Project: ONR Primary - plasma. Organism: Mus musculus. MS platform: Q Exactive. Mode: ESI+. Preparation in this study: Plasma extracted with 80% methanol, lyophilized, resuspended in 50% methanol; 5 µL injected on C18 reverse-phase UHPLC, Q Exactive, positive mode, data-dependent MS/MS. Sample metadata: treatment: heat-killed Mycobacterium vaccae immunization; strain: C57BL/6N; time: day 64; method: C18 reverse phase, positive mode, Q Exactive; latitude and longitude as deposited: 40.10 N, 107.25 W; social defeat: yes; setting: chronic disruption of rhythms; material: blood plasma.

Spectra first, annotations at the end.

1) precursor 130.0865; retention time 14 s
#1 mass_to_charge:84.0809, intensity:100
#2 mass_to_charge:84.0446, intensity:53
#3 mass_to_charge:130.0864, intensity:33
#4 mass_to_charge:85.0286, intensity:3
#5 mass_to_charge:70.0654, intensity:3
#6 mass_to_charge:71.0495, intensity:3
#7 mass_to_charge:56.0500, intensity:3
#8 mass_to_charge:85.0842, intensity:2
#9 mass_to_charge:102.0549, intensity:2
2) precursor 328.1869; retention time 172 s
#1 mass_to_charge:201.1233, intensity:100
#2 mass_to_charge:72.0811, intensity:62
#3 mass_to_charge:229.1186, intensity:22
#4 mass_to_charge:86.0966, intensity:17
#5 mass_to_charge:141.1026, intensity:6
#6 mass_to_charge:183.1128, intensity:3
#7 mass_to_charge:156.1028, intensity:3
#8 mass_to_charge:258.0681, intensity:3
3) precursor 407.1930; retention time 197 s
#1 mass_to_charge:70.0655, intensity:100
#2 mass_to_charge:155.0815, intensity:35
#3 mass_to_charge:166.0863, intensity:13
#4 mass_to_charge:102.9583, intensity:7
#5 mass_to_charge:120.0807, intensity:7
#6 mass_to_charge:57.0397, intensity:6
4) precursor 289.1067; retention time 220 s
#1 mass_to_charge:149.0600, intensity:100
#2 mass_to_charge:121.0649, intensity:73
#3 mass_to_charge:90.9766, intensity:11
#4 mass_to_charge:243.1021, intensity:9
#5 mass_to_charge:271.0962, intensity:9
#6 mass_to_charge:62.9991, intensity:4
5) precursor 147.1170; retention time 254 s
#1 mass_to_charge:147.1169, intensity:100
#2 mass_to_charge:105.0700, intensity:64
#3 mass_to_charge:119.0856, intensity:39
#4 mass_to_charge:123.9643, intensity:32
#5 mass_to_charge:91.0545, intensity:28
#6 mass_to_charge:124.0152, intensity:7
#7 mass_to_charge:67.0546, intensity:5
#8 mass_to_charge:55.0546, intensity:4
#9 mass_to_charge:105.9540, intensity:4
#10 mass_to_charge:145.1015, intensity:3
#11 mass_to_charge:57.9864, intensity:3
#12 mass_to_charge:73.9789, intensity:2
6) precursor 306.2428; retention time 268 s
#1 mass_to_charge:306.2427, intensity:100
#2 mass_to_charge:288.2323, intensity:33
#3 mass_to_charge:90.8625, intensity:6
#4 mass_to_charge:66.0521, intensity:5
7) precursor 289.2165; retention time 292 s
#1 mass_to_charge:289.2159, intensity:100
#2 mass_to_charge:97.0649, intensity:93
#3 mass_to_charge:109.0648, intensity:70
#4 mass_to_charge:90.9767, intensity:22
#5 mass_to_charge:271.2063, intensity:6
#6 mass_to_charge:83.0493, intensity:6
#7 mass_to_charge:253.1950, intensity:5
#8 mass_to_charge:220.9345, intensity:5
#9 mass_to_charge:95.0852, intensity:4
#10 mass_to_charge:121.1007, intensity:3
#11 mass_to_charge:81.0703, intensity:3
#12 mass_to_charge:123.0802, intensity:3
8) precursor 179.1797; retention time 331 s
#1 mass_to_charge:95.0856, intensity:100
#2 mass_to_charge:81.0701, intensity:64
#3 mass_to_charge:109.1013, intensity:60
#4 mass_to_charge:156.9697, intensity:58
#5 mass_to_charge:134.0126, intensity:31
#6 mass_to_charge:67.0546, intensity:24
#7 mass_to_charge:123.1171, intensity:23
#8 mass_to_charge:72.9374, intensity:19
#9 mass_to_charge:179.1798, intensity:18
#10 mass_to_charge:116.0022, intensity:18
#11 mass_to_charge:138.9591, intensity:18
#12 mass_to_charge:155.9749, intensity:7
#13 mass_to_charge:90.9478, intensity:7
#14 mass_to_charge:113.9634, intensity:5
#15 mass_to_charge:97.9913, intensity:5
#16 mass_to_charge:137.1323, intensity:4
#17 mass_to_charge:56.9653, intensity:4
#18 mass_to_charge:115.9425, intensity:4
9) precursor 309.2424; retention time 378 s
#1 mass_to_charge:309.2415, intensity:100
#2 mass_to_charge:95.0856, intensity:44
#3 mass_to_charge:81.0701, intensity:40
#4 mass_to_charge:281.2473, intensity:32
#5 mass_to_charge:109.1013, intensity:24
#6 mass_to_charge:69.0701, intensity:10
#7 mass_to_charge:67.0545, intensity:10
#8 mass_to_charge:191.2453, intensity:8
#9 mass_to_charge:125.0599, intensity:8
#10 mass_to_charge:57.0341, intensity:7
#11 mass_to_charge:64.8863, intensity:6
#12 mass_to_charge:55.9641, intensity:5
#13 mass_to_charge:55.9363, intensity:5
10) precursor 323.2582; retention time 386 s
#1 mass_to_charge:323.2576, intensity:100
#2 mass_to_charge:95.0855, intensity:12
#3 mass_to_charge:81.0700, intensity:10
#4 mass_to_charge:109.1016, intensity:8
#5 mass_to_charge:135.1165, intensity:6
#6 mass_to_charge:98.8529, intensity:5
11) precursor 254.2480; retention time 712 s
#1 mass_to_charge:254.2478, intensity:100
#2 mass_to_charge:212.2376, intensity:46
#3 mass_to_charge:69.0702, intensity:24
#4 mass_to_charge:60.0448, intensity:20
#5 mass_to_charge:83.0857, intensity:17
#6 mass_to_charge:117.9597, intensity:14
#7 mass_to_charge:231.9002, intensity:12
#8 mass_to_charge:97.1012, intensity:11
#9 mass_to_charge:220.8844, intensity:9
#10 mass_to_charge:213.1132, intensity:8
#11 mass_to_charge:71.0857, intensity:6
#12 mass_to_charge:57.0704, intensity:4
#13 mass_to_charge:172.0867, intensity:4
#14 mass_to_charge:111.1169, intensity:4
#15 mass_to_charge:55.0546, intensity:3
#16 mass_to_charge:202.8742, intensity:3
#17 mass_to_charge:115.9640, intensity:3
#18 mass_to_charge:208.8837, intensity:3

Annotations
1 (130.0865): Ion formula C6H12NO2+; adduct and structure open. Class: Carboxylic acids and derivatives.
Peak formulas, by exact mass: 130.0864: C6H12NO2+ precursor | 84.0809: C5H10N+ (CH2O2 lost) | 84.0446: C4H6NO+ (C2H6O lost)
2 (328.1869): Ion formula C15H26N3O5+; adduct and structure open.
Peak formulas, by exact mass: 229.1186: C10H17N2O4+ (C5H9NO lost) | 201.1233: C9H17N2O3+ | 141.1026: C7H13N2O+ | 86.0966: C5H12N+ | 72.0811: C4H10N+
3 (407.1930): Ion C19H27N4O6+, likely [M+H]+ of C19H26N4O6; structure open. Class: Polypeptides.
Structure candidates for C19H26N4O6 [M+H]+, most likely first: O=C(CNC(=O)C1CCCN1)NC(CO)C(=O)NC(Cc1ccccc1)C(=O)O (in silico), p=0.19 | none of these, p=0.81
Peak formulas, by exact mass: 166.0863: C9H12NO2+ | 155.0815: C7H11N2O2+ | 120.0807: C8H10N+ | 70.0655: C4H8N+
4 (289.1067): Ion C16H17O5+, likely [M+H]+ of C16H16O5; structure open.
Peak formulas, by exact mass: 271.0962: C16H15O4+ (H2O lost) | 243.1021: C15H15O3+ (CH2O2 lost) | 149.0600: C9H9O2+ | 121.0649: C8H9O+
5 (147.1170): Ion formula C11H15+; adduct and structure open.
Peak formulas, by exact mass: 147.1169: C11H15+ precursor | 119.0856: C9H11+ (C2H4 lost) | 105.0700: C8H9+ (C3H6 lost) | 91.0545: C7H7+ (C4H8 lost) | 67.0546: C5H7+ (C6H8 lost) | 55.0546: C4H7+ (C7H8 lost)
6 (306.2428): Ion formula C19H32NO2+; adduct and structure open.
Peak formulas, by exact mass: 306.2427: C19H32NO2+ precursor | 288.2323: C19H30NO+ (H2O lost)
7 (289.2165): Putatively Testosterone (C19H28O2, [M+H]+): CC12CCC(=O)C=C1CCC1C2CCC2(C)C(O)CCC12. Class: Lipids and lipid-like molecules > Steroids and steroid derivatives.
Peak formulas, by exact mass: 289.2159: C19H29O2+ precursor | 271.2063: C19H27O+ (H2O lost) | 253.1950: C19H25+ (2 H2O lost) | 123.0802: C8H11O+ | 121.1007: C9H13+ | 109.0648: C7H9O+ | 97.0649: C6H9O+ | 95.0852: C7H11+ | 83.0493: C5H7O+ | 81.0703: C6H9+
8 (179.1797): Ion formula C13H23+; adduct and structure open.
Peak formulas, by exact mass: 179.1798: C13H23+ precursor | 137.1323: C10H17+ (C3H6 lost) | 123.1171: C9H15+ (C4H8 lost) | 109.1013: C8H13+ (C5H10 lost) | 95.0856: C7H11+ (C6H12 lost) | 81.0701: C6H9+ (C7H14 lost) | 67.0546: C5H7+
9 (309.2424): Ion formula C19H33O3+; adduct and structure open.
Peak formulas, by exact mass: 309.2415: C19H33O3+ precursor | 281.2473: C18H33O2+ (CO lost) | 125.0599: C7H9O2+ | 109.1013: C8H13+ | 95.0856: C7H11+ | 81.0701: C6H9+ | 69.0701: C5H9+ | 67.0545: C5H7+ | 57.0341: C3H5O+
10 (323.2582): Ion formula C20H35O3+; adduct and structure open.
Structure candidates for C20H34O3 [M+H]+, most likely first: CC1=CC(O)CC(C)(O)C=CC(C(C)C)CCC2(C)OC2CC1, p=0.07 | isoincensole oxide, CC1=CCC2(C(C)C)CCC(C)(O2)C2CCC(C)(O2)C(O)CC1, p=0.05 | CC1C=CC2(C)CCC(C(C)(C)O)C2C(O)CC2OC2(C)CC1, p=0.04 | none of these, p=0.84
Peak formulas, by exact mass: 323.2576: C20H35O3+ precursor | 135.1165: C10H15+ | 109.1016: C8H13+ | 95.0855: C7H11+ | 81.0700: C6H9+
11 (254.2480): Ion formula C16H32NO+; adduct and structure open.
Structure candidates, most likely first: N-[(Z)-tetradec-9-enyl]acetamide, CCCCC=CCCCCCCCCNC(C)=O as [M+H]+, p=0.19 | N-(3-hydroxytetradecan-2-yl)acetamide, CCCCCCCCCCCC(O)C(C)NC(C)=O as [M+H-H2O]+, p=0.04 | none of these, p=0.77
Peak formulas, by exact mass: 254.2478: C16H32NO+ precursor | 212.2376: C14H30N+ (C2H2O lost) | 111.1169: C8H15+ | 97.1012: C7H13+ | 83.0857: C6H11+ | 71.0857: C5H11+ | 69.0702: C5H9+ | 60.0448: C2H6NO+ | 57.0704: C4H9+ | 55.0546: C4H7+
